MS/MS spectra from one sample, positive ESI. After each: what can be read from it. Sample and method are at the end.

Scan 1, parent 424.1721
strong (>30%): 120.0811 [C8H10N+] 166.0864 [C9H12NO2+]
medium (5-30%): 84.0450 [C4H6NO+] 102.0554 [C4H8NO2+] 130.0501 [C5H8NO3+] 186.0916 [C12H12NO+] 232.0970 [C13H14NO3+] 278.1027 [C14H16NO5+] 295.1293 [C14H19N2O5+]
weak (<5%): 86.0970 131.0492 149.0599 [C9H9O2+] 168.0657 241.0821 [C10H13N2O5+]
-> Likely formula C19H25N3O8 ([M+H]+, ion C19H26N3O8+). (p = 1.00). Retention time: 9.6 min.
Chance of each structure for C19H25N3O8 [M+H]+: NC(CCC(=O)NC(CCC(=O)NC(Cc1ccccc1)C(=O)O)C(=O)O)C(=O)O (in silico) 17%; NC(CCC(=O)NC(CCC(=O)O)C(=O)NC(Cc1ccccc1)C(=O)O)C(=O)O (in silico) 3%; none of these 80%

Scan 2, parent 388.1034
strong (>30%): 89.0601 [C4H9O2+] 133.0860 162.0548 [C9H8NO2+]
medium (5-30%): 165.0545 [C9H9O3+] 177.1122 191.0338 [C10H7O4+] 209.0445 [C10H9O5+] 311.0789 [C14H15O8+] 334.0710 [C19H12NO5+] 352.0815 [C19H14NO6+]
weak (<5%): 87.0446 282.0762 [C16H12NO4+] 310.0711 324.0868
-> Best ion formula, uncertain: C19H18NO8+. (p = 0.51). Retention time: 9.6 min.

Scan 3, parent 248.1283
strong (>30%): 84.0815 [C5H10N+] 86.0971 [C5H12N+]
medium (5-30%): 87.1004 128.0710 [C6H10NO2+] 202.1346 248.1307 [C14H18NO3+ (precursor)]
weak (<5%): 69.0707 70.0659 72.0816 88.1036 93.0706 133.1013 134.0715 204.0888
-> Ion formula C14H18NO3+; adduct and structure open. (p = 0.99). Retention time: 9.6 min.

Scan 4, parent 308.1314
strong (>30%): 308.1319 [C16H22NO3S+ (precursor)]
medium (5-30%): 70.0660 [C4H8N+] 84.0815 [C5H10N+] 126.0376 [C6H8NS+] 137.0348 139.0214 [C7H7OS+] 165.0372 [C9H9OS+] 206.0640 [C11H12NOS+] 252.0694 [C12H14NO3S+]
weak (<5%): 86.0971 [C5H12N+] 110.0718 163.1119 [C11H15O+] 170.0273 [C7H8NO2S+] 212.0143
-> Formula only (level 4): C16H21NO3S, [M+H]+. Retention time: 9.6 min.

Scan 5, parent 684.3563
strong (>30%): 70.0659 [C4H8N+] 213.1237 [C10H17N2O3+]
medium (5-30%): 74.0608 [C3H8NO+] 116.0710 [C5H10NO2+] 144.0658 [C6H10NO3+] 188.0711 [C11H10NO2+] 209.0926 [C10H13N2O3+] 212.1035 [C9H14N3O3+] 226.1189 [C10H16N3O3+] 227.1030 [C10H15N2O4+] 230.1138 [C9H16N3O4+] 244.1296 [C10H18N3O4+] 337.1512 355.1618
-> Likely formula C30H49N7O11 ([M+H]+, ion C30H50N7O11+). (p = 0.93). Retention time: 9.6 min.

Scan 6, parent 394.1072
strong (>30%): 265.0648 [C12H13N2O3S+] 394.1075 [C17H20N3O6S+ (precursor)]
medium (5-30%): 70.0660 [C4H8N+] 72.0816 [C4H10N+] 84.0451 [C4H6NO+] 84.0815 [C5H10N+] 86.0971 [C5H12N+] 102.0556 [C4H8NO2+] 110.0719 [C5H8N3+] 116.0711 [C5H10NO2+] 120.0813 [C8H10N+] 135.1172 [C10H15+] 348.1017 [C16H18N3O4S+] 376.0970 [C17H18N3O5S+]
-> Best ion formula, uncertain: C17H20N3O6S+. (p = 0.56). Retention time: 9.6 min.

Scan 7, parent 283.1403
strong (>30%): 70.0660 [C4H8N+] 89.0603 [C4H9O2+] 116.0711 [C5H10NO2+]
medium (5-30%): 84.0815 [C5H10N+] 86.0971 [C5H12N+] 110.0718 [C5H8N3+] 133.0863 [C6H13O3+] 168.0773 [C7H10N3O2+] 195.1131 [C10H15N2O2+] 220.1086 [C11H14N3O2+] 237.1230 237.1598 248.1039 [C12H14N3O3+] 265.1281
-> Ion formula C12H19N4O4+; adduct and structure open. (p = 0.93). Retention time: 9.6 min.

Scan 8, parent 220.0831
strong (>30%): 220.0832 [C9H10N5O2+ (precursor)]
medium (5-30%): 84.0815 167.1070 192.0885 [C8H10N5O+] 202.0727 [C9H8N5O+]
weak (<5%): 107.0860 110.0719 [C5H8N3+] 121.1013 159.0669 [C8H7N4+] 159.1173 175.0626 [C8H7N4O+] 177.0777 [C8H9N4O+] 178.0734 [C7H8N5O+] 185.0460 [C9H5N4O+]
-> Likely formula C9H9N5O2 ([M+H]+, ion C9H10N5O2+). (p = 0.92). Retention time: 9.6 min.
Chance of each structure for C9H9N5O2 [M+H]+: 2-amino-6-propanoyl-3H-pteridin-4-one, CCC(=O)c1cnc2nc(N)[nH]c(=O)c2n1 30%; 2-amino-7-propanoyl-3H-pteridin-4-one, CCC(=O)c1cnc2c(=O)[nH]c(N)nc2n1 4%; Nc1nc2n[nH]c(CC#CCO)c2c(=O)[nH]1 4%; 2-amino-6-[(E)-prop-1-enyl]-3,8-dihydropteridine-4,7-dione, CC=Cc1nc2c(=O)[nH]c(N)nc2[nH]c1=O 4%; none of these 58%

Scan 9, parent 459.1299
strong (>30%): 182.0499 208.0292
medium (5-30%): 70.0660 [C4H8N+] 72.0816 [C4H10N+] 74.0608 [C3H8NO+] 84.0815 [C5H10N+] 86.0971 [C5H12N+] 116.0711 [C5H10NO2+] 209.0925 [C10H13N2O3+] 227.1031 [C10H15N2O4+] 327.0878
weak (<5%): 110.0718 184.0739 280.1663
-> Likely formula C16H22N6O8S ([M+H]+, ion C16H23N6O8S+). Class: Purine nucleosides. (p = 0.95). Retention time: 9.6 min.
Chance of each structure for C16H22N6O8S [M+H]+: CSc1nc(NC(=O)NC(C(=O)O)C(C)O)c2ncn(C3OC(CO)C(O)C3O)c2n1 44%; CSc1nc(N(C(N)=O)C(C(=O)O)C(C)O)c2ncn(C3OC(CO)C(O)C3O)c2n1 4%; none of these 52%

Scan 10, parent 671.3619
strong (>30%): 70.0659 [C4H8N+] 86.0971 [C5H12N+] 215.1393 [C10H19N2O3+] 245.0770 [C9H13N2O6+]
medium (5-30%): 217.0822 [C8H13N2O5+] 330.1666 [C14H24N3O6+] 358.1615
weak (<5%): 72.0816 [C4H10N+] 169.1340 185.1654 197.1290 314.2083
-> Ion formula C30H51N6O11+; adduct and structure open. (p = 0.96). Retention time: 9.6 min.

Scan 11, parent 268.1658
strong (>30%): 132.0771 [C4H10N3O2+]
medium (5-30%): 69.0708 [C5H9+] 90.0557 [C3H8NO2+] 137.0964 [C9H13O+] 268.1664 [C13H22N3O3+ (precursor)]
weak (<5%): 70.0660 84.0815
-> Ion formula C13H22N3O3+; adduct and structure open. (p = 0.97). Retention time: 9.6 min.

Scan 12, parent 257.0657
strong (>30%): 149.0600 [C9H9O2+]
medium (5-30%): 121.0652 [C8H9O+] 123.0445 [C7H7O2+] 165.0550 [C9H9O3+] 193.0502 [C10H9O4+]
weak (<5%): 95.0499 150.0635 167.0343 179.0708 211.0607 [C10H11O5+]
-> Likely formula C11H12O7 ([M+H]+, ion C11H13O7+). (p = 0.73). Retention time: 9.7 min.

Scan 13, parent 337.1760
strong (>30%): 139.0505 [C6H7N2O2+] 337.1770 [C17H25N2O5+ (precursor)]
medium (5-30%): 60.0566 70.0660 [C4H8N+] 84.0815 [C5H10N+] 86.0972 [C5H12N+] 116.0711 [C5H10NO2+] 121.0401 [C6H5N2O+] 121.1017 [C9H13+] 127.0871 [C6H11N2O+] 139.1121 [C9H15O+] 144.1023 [C7H14NO2+] 319.1653 [C17H23N2O4+]
weak (<5%): 93.0705 [C7H9+]
-> Likely formula C17H24N2O5 ([M+H]+, ion C17H25N2O5+). (p = 0.85). Retention time: 9.7 min.

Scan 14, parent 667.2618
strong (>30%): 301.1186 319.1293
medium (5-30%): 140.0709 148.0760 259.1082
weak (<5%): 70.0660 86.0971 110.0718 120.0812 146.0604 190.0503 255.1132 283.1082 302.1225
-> No confident match or formula. Retention time: 9.7 min.

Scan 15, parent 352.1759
strong (>30%): 173.0598 [C11H9O2+] 306.1700 [C17H24NO4+] 352.1756 [C18H26NO6+ (precursor)]
medium (5-30%): 144.0809 [C10H10N+] 159.0919 208.0608 [C10H10NO4+] 253.1225 [C17H17O2+] 264.1711 271.1333 [C17H19O3+] 288.1602 [C17H22NO3+] 289.1435 [C17H21O4+] 316.1550 [C18H22NO4+]
weak (<5%): 161.0598 [C10H9O2+] 164.0706 [C9H10NO2+]
-> Likely formula C18H25NO6 ([M+H]+, ion C18H26NO6+). (p = 0.86). Retention time: 9.7 min.
Chance of each structure for C18H25NO6 [M+H]+: O=C(O)CCCCCCCC1NC(C(=O)O)Cc2cc(O)c(O)cc21 (in silico) 15%; none of these 85%

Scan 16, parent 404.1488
strong (>30%): 116.0710 [C5H10NO2+]
medium (5-30%): 70.0659 [C4H8N+] 86.0971 [C5H12N+] 88.0399 [C3H6NO2+] 98.0606 [C5H8NO+] 104.0534 [C4H10NS+] 146.0637 [C6H12NOS+] 171.0768 [C7H11N2O3+] 174.0587 [C7H12NO2S+] 196.0609 [C9H10NO4+] 213.0874 [C9H13N2O4+] 231.0979 [C9H15N2O5+]
weak (<5%): 84.0815 [C5H10N+] 185.0926 [C8H13N2O3+]
-> Likely formula C16H25N3O7S ([M+H]+, ion C16H26N3O7S+). (p = 1.00). Retention time: 9.8 min.
Chance of each structure for C16H25N3O7S [M+H]+: CSCCC(NC(C)=O)C(=O)NC(CC(=O)O)C(=O)N1CCCC1C(=O)O (in silico) 22%; none of these 78%

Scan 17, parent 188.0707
strong (>30%): 109.0653 146.0603 [C9H8NO+] 188.0706 [C11H10NO2+ (precursor)]
medium (5-30%): 67.0550 [C5H7+] 81.0706 84.0815 109.1017 110.0685 111.0446 [C6H7O2+] 118.0657 [C8H8N+] 123.0807 124.0839 142.0653 [C10H8N+] 144.0810 [C10H10N+]
-> Ion formula C11H10NO2+; adduct and structure open. May be an in-source fragment. (p = 0.99). Retention time: 9.8 min.

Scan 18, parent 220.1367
strong (>30%): 97.1017 [C7H13+] 125.0964 [C8H13O+] 203.1105 [C10H19O2S+]
medium (5-30%): 55.0552 [C4H7+] 61.0116 [C2H5S+] 83.0862 [C6H11+] 107.0861 [C8H11+] 115.0581 [C6H11S+] 143.1069 [C8H15O2+]
weak (<5%): 67.0551 69.0344 [C4H5O+] 69.0707 81.0707 [C6H9+] 167.1071
-> Ion formula C10H22NO2S+; adduct and structure open. (p = 0.96). Retention time: 9.8 min.

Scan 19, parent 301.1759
strong (>30%): 70.0659 [C4H8N+] 156.1021 [C8H14NO2+] 184.0973 [C9H14NO3+]
medium (5-30%): 84.0815 [C5H10N+] 121.0288 [C7H5O2+] 128.0710 [C6H10NO2+] 215.1394 [C10H19N2O3+]
weak (<5%): 72.0816 86.0971 [C5H12N+] 89.0604 110.0719 116.0711 120.0812 130.0866
-> Likely formula C14H24N2O5 ([M+H]+, ion C14H25N2O5+). (p = 0.78). Retention time: 9.8 min.

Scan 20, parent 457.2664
strong (>30%): 70.0659 [C4H8N+] 229.1549 [C11H21N2O3+]
medium (5-30%): 72.0816 [C4H10N+] 84.0815 [C5H10N+] 86.0971 [C5H12N+] 116.0711 [C5H10NO2+] 133.1015 [C10H13+] 193.1228 [C12H17O2+] 201.1239 [C9H17N2O3+]
weak (<5%): 110.0718 147.1172 151.1122 183.1495 [C10H19N2O+] 229.1185
-> Ion formula C21H37N4O7+; adduct and structure open. Class: Polypeptides. (p = 0.99). Retention time: 9.8 min.

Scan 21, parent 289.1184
strong (>30%): 216.1023 [C13H14NO2+] 272.0922 [C15H14NO4+]
medium (5-30%): 70.0660 [C4H8N+] 84.0815 [C5H10N+] 86.0971 [C5H12N+] 170.0967 [C12H12N+] 180.0811 [C13H10N+] 188.0710 [C11H10NO2+] 210.0919 [C14H12NO+] 226.0865 [C14H12NO2+] 235.1343 271.1082 [C15H15N2O3+] 289.1187 [C15H17N2O4+ (precursor)]
weak (<5%): 217.1230 [C14H17O2+]
-> Likely formula C15H16N2O4 ([M+H]+, ion C15H17N2O4+). (p = 0.98). Retention time: 9.8 min.
Chance of each structure for C15H16N2O4 [M+H]+: O=C(O)CCC1NC(C(=O)O)Cc2c1[nH]c1ccccc21 38%; none of these 62%

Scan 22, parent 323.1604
strong (>30%): 192.0659 [C10H10NO3+]
medium (5-30%): 60.0565 70.0660 [C4H8N+] 84.0815 [C5H10N+] 86.0971 [C5H12N+] 116.0711 [C5H10NO2+] 119.0496 [C8H7O+] 125.0965 [C8H13O+] 127.0869 [C6H11N2O+] 208.1089 210.0766 [C10H12NO4+] 277.1546 [C15H21N2O3+] 323.1566
weak (<5%): 110.0718
-> Likely formula C16H22N2O5 ([M+H]+, ion C16H23N2O5+). (p = 0.97). Retention time: 9.8 min.

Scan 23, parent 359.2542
strong (>30%): 84.0815 [C5H10N+] 129.1026 [C6H13N2O+]
medium (5-30%): 70.0659 [C4H8N+] 86.0971 [C5H12N+] 104.0534 130.0866 [C6H12NO2+] 147.1131 [C6H15N2O2+] 167.1434 [C11H19O+] 269.1906 287.2013 323.2336 [C18H31N2O3+] 359.2552 [C18H35N2O5+ (precursor)]
weak (<5%): 114.0554 [C5H8NO2+] 116.0711 [C5H10NO2+]
-> Likely formula C18H34N2O5 ([M+H]+, ion C18H35N2O5+). (p = 0.89). Retention time: 9.8 min.
Chance of each structure for C18H34N2O5 [M+H]+: NCCCCC(NC(=O)CCCCCCCCCCC(=O)O)C(=O)O (in silico) 13%; none of these 87%

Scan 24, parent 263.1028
strong (>30%): 157.0762 [C10H9N2+] 175.0873 [C10H11N2O+] 221.0924 [C11H13N2O3+]
medium (5-30%): 83.0499 [C5H7O+] 107.0861 [C8H11+] 115.0758 [C6H11O2+] 125.0964 130.0654 [C9H8N+] 158.0604 [C10H8NO+] 191.1071 [C12H15O2+] 199.1124 203.0821 [C11H11N2O2+] 217.0977 [C12H13N2O2+] 245.0931 [C13H13N2O3+]
-> Likely formula C13H14N2O4 ([M+H]+, ion C13H15N2O4+). (p = 0.94). Retention time: 9.8 min.
Chance of each structure for C13H14N2O4 [M+H]+: CC(=O)N1C(C(=O)O)CC2(O)c3ccccc3NC12 40%; 2-acetamido-3-(2-oxo-1,3-dihydroindol-3-yl)propanoic acid, CC(=O)NC(CC1C(=O)Nc2ccccc21)C(=O)O 16%; none of these 44%

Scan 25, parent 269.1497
strong (>30%): 84.0814 [C5H10N+] 205.1342 [C12H17N2O+] 223.1444 [C12H19N2O2+]
medium (5-30%): 178.1230 [C11H16NO+] 181.1340 [C10H17N2O+]
weak (<5%): 70.0659 [C4H8N+] 93.0705 95.0861 110.0719 126.0917 [C7H12NO+] 187.1120 188.1072 233.1167 251.1417
-> Likely formula C13H20N2O4 ([M+H]+, ion C13H21N2O4+). Class: Carboxylic acids and derivatives. (p = 0.92). Retention time: 9.9 min.

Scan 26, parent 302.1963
strong (>30%): 256.1911 [C14H26NO3+]
medium (5-30%): 84.0815 [C5H10N+] 86.0971 [C5H12N+] 144.1022 [C7H14NO2+] 238.1807 [C14H24NO2+] 257.0927 257.1887 302.1974 [C15H28NO5+ (precursor)]
weak (<5%): 70.0659 [C4H8N+] 110.0718 116.0710 128.1075 180.1022 256.0982
-> Likely formula C15H27NO5 ([M+H]+, ion C15H28NO5+). (p = 0.80). Retention time: 9.9 min.

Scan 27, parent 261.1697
strong (>30%): 130.0655 161.1327 [C12H17+] 207.1384 [C13H19O2+] 225.1489 [C13H21O3+]
medium (5-30%): 105.0704 [C8H9+] 107.0860 [C8H11+] 119.0860 [C9H11+] 121.1016 [C9H13+] 135.1171 [C10H15+] 151.0757 155.0705 163.1483 [C12H19+] 179.1434 [C12H19O+] 189.1279 [C13H17O+]
-> Likely formula C13H24O5 ([M+H]+, ion C13H25O5+). (p = 0.99). Retention time: 9.9 min.

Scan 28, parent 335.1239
strong (>30%): 84.0815 [C5H10N+] 123.0445 [C7H7O2+] 175.0757 [C11H11O2+] 289.1200 [C15H17N2O4+] 317.1139 [C16H17N2O5+]
medium (5-30%): 70.0659 [C4H8N+] 86.0971 [C5H12N+] 110.0718 115.0758 [C6H11O2+] 158.1178 161.0997 188.0710 [C11H10NO2+] 190.1232 [C12H16NO+] 299.1028 [C16H15N2O4+]
-> Best ion formula, uncertain: C16H19N2O6+. (p = 0.77). Retention time: 9.9 min.

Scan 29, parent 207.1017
strong (>30%): 119.0859 [C9H11+] 133.1015 [C10H13+] 147.0807 [C10H11O+] 161.0963 [C11H13O+] 189.0913 [C12H13O2+]
medium (5-30%): 81.0342 [C5H5O+] 91.0548 [C7H7+] 105.0704 [C8H9+] 129.0702 [C10H9+] 143.0858 [C11H11+] 161.1325 162.0552 179.1068 [C11H15O2+] 207.1002 [C12H15O3+ (precursor)]
-> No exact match. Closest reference: Terrecyclic Acid, C=C1C(=O)CC2C3CCC(C(=O)O)C12CC3(C)C ([M+H]+ 249.1485), shifted by -42.0470 (-C3H6). (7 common, 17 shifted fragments) So [M+H]+ of C12H14O3. The scaffold is a hypothesis. Retention time: 9.9 min.

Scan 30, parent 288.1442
strong (>30%): 149.0963 [C10H13O+] 177.0913 [C11H13O2+] 213.1125 [C11H17O4+]
medium (5-30%): 76.0401 [C2H6NO2+] 93.0705 [C7H9+] 121.1015 [C9H13+] 139.0756 [C8H11O2+] 157.0863 [C8H13O3+] 167.1069 [C10H15O2+] 195.1020 [C11H15O3+] 198.0483 214.1075 [C10H16NO4+] 224.1283 [C12H18NO3+] 252.1234 [C13H18NO4+]
-> Likely formula C13H21NO6 ([M+H]+, ion C13H22NO6+). Class: Carboxylic acids and derivatives. (p = 0.94). Retention time: 9.9 min.

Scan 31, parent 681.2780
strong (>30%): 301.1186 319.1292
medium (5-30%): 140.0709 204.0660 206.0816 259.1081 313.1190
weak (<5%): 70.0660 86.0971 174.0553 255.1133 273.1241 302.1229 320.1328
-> Unassigned. Retention time: 9.9 min.

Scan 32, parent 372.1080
strong (>30%): 146.0603 [C9H8NO+]
medium (5-30%): 165.0549 [C9H9O3+] 191.0342 [C10H7O4+] 209.0448 [C10H9O5+] 295.0845 336.0872 [C19H14NO5+]
weak (<5%): 86.0971 172.0396 [C10H6NO2+] 266.0818 290.0817 292.0974 [C18H14NO3+] 294.0768 308.0923 318.0765 [C19H12NO4+]
-> Likely formula C19H17NO7 ([M+H]+, ion C19H18NO7+). (p = 0.80). Retention time: 9.9 min.

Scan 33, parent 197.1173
strong (>30%): 83.0499 [C5H7O+] 109.1017 [C8H13+] 113.0601 [C6H9O2+] 133.1015 [C10H13+] 137.0964 [C9H13O+] 179.0707 179.1067 [C11H15O2+] 197.1176 [C11H17O3+ (precursor)]
medium (5-30%): 71.0500 [C4H7O+] 95.0498 [C6H7O+] 109.0653 [C7H9O+] 123.0445 [C7H7O2+] 137.0603 [C8H9O2+] 141.0549 [C7H9O3+]
-> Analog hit: 3-hydroxy-4-decenoic acid | CCCCCC=CC(O)CC(=O)O | [M+H-H2O]+ | delta +27.9949 | +CO. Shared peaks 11, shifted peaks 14. That gives C11H17O3+. The link is tentative. Retention time: 10.0 min.

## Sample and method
Source given for the study: C57BL/6
Instrument: Q-Exactive
Study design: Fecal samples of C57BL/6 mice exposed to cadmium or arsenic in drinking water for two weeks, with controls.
Method: nanoLC Q-Exactive positive DDA
Dataset: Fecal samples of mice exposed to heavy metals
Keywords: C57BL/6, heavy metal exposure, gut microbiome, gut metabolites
